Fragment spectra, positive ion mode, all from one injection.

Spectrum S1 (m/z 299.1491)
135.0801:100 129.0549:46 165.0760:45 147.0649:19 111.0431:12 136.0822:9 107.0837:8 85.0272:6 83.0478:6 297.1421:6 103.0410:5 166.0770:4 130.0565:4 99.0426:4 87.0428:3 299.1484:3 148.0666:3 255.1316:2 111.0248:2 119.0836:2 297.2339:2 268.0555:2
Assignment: Assigned ions: 165.0760 C6H13O5+, 147.0649 C6H11O4+, 135.0801 C9H11O+, 129.0549 C6H9O3+, 111.0431 C6H7O2+, 85.0272 C4H5O2+. Ion C15H23O6+, likely [M+H]+ of C15H22O6; structure open. Estimated probability 0.95. tR 130 s.
Possible structures for C15H22O6 [M+H]+ (probability): Cc1ccc(C2OCC(O)C(C(O)C(O)CO)O2)cc1C (0.17); Cc1ccc(C2OC(CO)C(O)C(C(O)CO)O2)cc1C (0.08); Cc1ccc(C2OCC(O)C(C(O)C(O)CO)O2)c(C)c1 (0.06); not listed (0.69)

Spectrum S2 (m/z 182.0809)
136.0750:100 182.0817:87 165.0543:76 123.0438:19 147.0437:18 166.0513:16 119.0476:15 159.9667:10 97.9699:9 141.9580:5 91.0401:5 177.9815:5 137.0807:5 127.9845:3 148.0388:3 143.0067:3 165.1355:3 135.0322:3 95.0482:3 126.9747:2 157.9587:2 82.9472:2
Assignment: Best structure, with high confidence: Tyrosine, NC(Cc1ccc(O)cc1)C(=O)O (C9H11NO3, [M+H]+). Estimated probability 0.91. tR 21 s.
Possible structures for C9H11NO3 [M+H]+ (probability): Tyrosine, NC(Cc1ccc(O)cc1)C(=O)O (0.91); not listed (0.09)

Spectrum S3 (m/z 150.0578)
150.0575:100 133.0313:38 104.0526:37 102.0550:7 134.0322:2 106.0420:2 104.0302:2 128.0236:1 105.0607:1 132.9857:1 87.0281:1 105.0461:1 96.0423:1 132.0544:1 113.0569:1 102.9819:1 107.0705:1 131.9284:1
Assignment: Assigned ions: 133.0313 C5H9O2S+, 104.0526 C4H10NS+, 102.0550 C4H8NO2+. Best structure, with high confidence: Methionine, CSCCC(N)C(=O)O (C5H11NO2S, [M+H]+). Likely class: Carboxylic acids and derivatives. Estimated probability 0.91. tR 19 s.
Possible structures for C5H11NO2S [M+H]+ (probability): Methionine, CSCCC(N)C(=O)O (0.91); not listed (0.09)

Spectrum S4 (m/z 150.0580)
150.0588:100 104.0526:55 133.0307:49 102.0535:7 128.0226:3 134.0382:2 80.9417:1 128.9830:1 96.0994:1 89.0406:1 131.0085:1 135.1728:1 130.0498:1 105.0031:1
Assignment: Best structure, with high confidence: Methionine, CSCCC(N)C(=O)O (C5H11NO2S, [M+H]+). Likely class: Carboxylic acids and derivatives. Estimated probability 0.91. tR 20 s.
Possible structures for C5H11NO2S [M+H]+ (probability): Methionine, CSCCC(N)C(=O)O (0.91); not listed (0.09)

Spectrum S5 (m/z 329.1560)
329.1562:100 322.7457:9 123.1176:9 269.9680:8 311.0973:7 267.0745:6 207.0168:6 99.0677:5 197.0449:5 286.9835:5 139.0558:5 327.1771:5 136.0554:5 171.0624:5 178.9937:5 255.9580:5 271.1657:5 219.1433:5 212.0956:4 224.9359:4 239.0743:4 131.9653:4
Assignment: No annotation. tR 135 s.

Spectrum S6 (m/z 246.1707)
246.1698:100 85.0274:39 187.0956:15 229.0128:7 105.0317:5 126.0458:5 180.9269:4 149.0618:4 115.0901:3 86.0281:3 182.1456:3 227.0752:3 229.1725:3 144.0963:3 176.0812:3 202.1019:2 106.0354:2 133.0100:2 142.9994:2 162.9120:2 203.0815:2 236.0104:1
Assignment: Peaks explained: 187.0956 C9H15O4+, 85.0274 C4H5O2+. The ion is C12H24NO4+. Estimated probability 0.95. tR 105 s.

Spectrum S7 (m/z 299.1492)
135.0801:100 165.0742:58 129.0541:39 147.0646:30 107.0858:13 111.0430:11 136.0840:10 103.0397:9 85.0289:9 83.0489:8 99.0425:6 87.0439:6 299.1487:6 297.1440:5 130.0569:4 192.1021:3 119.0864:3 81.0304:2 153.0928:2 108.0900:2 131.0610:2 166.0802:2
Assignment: Ion C15H23O6+, likely [M+H]+ of C15H22O6; structure open. Estimated probability 0.95. tR 129 s.
Possible structures for C15H22O6 [M+H]+ (probability): Cc1ccc(C2OCC(O)C(C(O)C(O)CO)O2)cc1C (0.17); Cc1ccc(C2OC(CO)C(O)C(C(O)CO)O2)cc1C (0.08); Cc1ccc(C2OCC(O)C(C(O)C(O)CO)O2)c(C)c1 (0.06); not listed (0.69)

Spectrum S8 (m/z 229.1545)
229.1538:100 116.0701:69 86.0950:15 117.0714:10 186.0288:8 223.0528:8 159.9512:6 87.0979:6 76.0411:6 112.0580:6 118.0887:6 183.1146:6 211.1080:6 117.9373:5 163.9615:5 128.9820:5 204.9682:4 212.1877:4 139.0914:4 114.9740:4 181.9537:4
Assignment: Ion C11H21N2O3+, likely [M+H]+ of C11H20N2O3; structure open. Likely class: Carboxylic acids and derivatives. Estimated probability 0.94. tR 99 s.

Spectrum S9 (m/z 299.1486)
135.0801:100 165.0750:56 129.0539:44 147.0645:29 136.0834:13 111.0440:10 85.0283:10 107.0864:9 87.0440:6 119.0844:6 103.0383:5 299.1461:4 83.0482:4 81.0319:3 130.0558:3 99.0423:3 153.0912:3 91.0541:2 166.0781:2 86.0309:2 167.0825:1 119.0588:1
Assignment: Ion C15H23O6+, likely [M+H]+ of C15H22O6; structure open. Estimated probability 0.95. tR 128 s.
Possible structures for C15H22O6 [M+H]+ (probability): Cc1ccc(C2OCC(O)C(C(O)C(O)CO)O2)cc1C (0.17); Cc1ccc(C2OC(CO)C(O)C(C(O)CO)O2)cc1C (0.08); Cc1ccc(C2OCC(O)C(C(O)C(O)CO)O2)c(C)c1 (0.06); not listed (0.69)

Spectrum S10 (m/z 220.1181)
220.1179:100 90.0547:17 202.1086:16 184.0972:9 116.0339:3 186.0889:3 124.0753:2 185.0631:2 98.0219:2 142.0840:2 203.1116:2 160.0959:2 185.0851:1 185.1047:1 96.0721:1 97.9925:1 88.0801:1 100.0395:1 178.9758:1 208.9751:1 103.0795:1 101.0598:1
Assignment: Peaks explained: 202.1086 C9H16NO4+, 184.0972 C9H14NO3+, 160.0959 C7H14NO3+, 124.0753 C7H10NO+, 116.0339 C4H6NO3+, 90.0547 C3H8NO2+. The ion is C9H18NO5+. Estimated probability 1.00. tR 92 s.

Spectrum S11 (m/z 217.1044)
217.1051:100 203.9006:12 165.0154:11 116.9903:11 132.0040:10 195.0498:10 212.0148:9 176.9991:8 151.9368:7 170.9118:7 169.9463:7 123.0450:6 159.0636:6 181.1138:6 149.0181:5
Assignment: Unknown. tR 162 s.

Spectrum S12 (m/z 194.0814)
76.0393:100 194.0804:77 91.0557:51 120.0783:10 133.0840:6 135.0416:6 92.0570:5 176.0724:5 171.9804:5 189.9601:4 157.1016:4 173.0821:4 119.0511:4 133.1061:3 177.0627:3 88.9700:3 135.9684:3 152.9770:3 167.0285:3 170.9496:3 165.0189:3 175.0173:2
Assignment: Unknown. tR 115 s.

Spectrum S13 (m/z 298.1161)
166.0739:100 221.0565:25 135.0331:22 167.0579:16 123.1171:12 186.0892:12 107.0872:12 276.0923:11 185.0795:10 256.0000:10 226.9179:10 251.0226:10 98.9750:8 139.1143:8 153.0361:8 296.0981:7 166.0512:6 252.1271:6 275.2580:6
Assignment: The ion is C11H16N5O5+. Likely class: Purine nucleosides. Estimated probability 0.93. tR 84 s.

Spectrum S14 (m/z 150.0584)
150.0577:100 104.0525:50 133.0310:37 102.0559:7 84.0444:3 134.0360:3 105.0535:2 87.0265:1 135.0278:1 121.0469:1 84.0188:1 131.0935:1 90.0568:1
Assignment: Best structure, with high confidence: Methionine, CSCCC(N)C(=O)O (C5H11NO2S, [M+H]+). Likely class: Carboxylic acids and derivatives. Estimated probability 0.91. tR 18 s.
Possible structures for C5H11NO2S [M+H]+ (probability): Methionine, CSCCC(N)C(=O)O (0.91); not listed (0.09)

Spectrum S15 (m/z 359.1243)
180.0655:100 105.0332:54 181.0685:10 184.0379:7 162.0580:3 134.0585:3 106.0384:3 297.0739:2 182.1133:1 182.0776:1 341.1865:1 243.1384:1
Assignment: Assigned ions: 184.0379 C11H6NO2+, 180.0655 C9H10NO3+, 105.0332 C7H5O+. The ion is C18H19N2O6+. Likely class: Benzene and substituted derivatives. Estimated probability 0.99. tR 107 s.

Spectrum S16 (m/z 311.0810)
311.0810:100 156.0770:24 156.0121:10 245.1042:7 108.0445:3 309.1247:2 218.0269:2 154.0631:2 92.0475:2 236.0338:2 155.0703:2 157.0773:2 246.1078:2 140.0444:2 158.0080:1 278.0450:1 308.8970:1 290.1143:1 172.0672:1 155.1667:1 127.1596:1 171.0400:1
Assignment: Tentative: Sulfadimethoxine (C12H14N4O4S, [M+H]+), COc1cc(NS(=O)(=O)c2ccc(N)cc2)nc(OC)n1, or a close isomer. The isomer Sulfadoxine (COc1ncnc(NS(=O)(=O)c2ccc(N)cc2)c1OC) fits about as well. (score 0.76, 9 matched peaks). tR 145 s.

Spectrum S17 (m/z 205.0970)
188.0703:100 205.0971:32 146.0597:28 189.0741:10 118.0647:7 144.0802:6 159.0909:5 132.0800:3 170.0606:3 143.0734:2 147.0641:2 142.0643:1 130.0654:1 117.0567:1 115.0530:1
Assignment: Tryptophan, C11H12N2O2, [M+H]+, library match (level 2). SMILES c12ccccc1[nH]cc2CC(N)C(=O)O The spectrum does not separate it from O=C(O)CNCc1c[nH]c2ccccc12. Compound class: Organoheterocyclic compounds > Indoles and derivatives. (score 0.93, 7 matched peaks). tR 96 s.

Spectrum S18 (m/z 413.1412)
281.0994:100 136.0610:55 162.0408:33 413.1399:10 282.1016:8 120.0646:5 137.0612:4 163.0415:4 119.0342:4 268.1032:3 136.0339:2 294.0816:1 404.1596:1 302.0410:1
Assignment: Level 2: N6-Threonylcarbamoyladenosine | C15H20N6O8 | [M+H]+ | CC(O)C(NC(=O)Nc1ncnc2c1ncn2C1OC(CO)C(O)C1O)C(=O)O. Class: Nucleosides, nucleotides, and analogues > Purine nucleosides. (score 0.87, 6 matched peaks). tR 102 s.

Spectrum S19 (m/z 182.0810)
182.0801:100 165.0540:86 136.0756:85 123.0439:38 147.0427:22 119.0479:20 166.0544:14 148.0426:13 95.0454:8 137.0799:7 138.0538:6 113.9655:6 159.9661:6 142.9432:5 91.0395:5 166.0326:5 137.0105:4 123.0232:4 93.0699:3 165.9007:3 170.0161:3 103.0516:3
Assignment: Losses: H3N (ammonia) to 165.0540, CH2O2 (formic acid (or H2O + CO)) to 136.0756. Marker ions: 136.0756 tyrosine immonium. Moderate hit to Tyrosine, NC(Cc1ccc(O)cc1)C(=O)O; C9H11NO3 as [M+H]+. The formula is firmer than the structure. Compound class: Carboxylic acids and derivatives. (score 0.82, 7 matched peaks). tR 21 s.

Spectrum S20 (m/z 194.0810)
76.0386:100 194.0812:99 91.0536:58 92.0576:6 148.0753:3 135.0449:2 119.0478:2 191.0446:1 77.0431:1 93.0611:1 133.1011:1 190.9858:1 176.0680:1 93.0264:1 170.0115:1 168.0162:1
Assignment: Neutral formula C10H11NO3 ([M+H]+); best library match Phenylacetylglycine, SMILES O=C(O)CNC(=O)Cc1ccccc1. Belongs to Carboxylic acids and derivatives. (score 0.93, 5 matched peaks). tR 114 s.

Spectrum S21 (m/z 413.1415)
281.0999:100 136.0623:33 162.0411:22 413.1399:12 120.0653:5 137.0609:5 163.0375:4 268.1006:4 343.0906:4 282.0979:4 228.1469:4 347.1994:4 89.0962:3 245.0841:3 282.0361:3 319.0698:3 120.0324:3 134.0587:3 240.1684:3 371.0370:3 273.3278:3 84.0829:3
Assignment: Diagnostic: 136.0623 protonated adenine. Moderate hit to N6-Threonylcarbamoyladenosine, CC(O)C(NC(=O)Nc1ncnc2c1ncn2C1OC(CO)C(O)C1O)C(=O)O; C15H20N6O8 as [M+H]+. The formula is firmer than the structure. Class: Purine nucleosides. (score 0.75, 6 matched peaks). tR 103 s.

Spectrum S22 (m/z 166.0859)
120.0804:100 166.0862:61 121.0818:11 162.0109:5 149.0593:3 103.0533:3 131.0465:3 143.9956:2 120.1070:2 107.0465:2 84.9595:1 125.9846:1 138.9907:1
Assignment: [M+H]+, C9H11NO2, NC(Cc1ccccc1)C(=O)O, Phenylalanine [level 2]. Compound class: Carboxylic acids and derivatives. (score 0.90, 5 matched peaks). tR 61 s.

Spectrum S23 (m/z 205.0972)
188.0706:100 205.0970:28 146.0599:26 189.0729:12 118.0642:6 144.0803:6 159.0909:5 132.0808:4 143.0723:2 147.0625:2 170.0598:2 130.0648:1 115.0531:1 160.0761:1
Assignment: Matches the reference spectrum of Tryptophan. Formula C11H12N2O2, ion [M+H]+, structure NC(Cc1c[nH]c2ccccc12)C(=O)O. The spectrum does not separate it from O=C(O)CNCc1c[nH]c2ccccc12. Compound class: Indoles and derivatives. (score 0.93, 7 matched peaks). tR 94 s.

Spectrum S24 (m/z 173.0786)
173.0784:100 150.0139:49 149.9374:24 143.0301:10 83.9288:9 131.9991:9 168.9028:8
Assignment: Unassigned. tR 188 s.

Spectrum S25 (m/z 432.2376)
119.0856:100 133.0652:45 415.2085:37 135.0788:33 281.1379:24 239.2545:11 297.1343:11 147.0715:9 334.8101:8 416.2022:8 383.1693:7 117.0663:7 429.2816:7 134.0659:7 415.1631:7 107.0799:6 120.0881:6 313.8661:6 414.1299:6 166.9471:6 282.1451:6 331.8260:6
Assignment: Fragments: 415.2085 C24H31O6+, 133.0652 C9H9O+, 119.0856 C9H11+. The ion is C24H34NO6+. Estimated probability 0.91. tR 193 s.

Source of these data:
Organism or sample type: Mus musculus
Instrument: Bruker impact HD (Q-TOF)
Preparation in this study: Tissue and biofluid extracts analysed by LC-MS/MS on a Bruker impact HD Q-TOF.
This injection: treatment: saline (vehicle control); time: embryonic day 17.5
Data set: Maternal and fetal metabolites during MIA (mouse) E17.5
Tags: Microbiome, pregnancy, fetomaternal
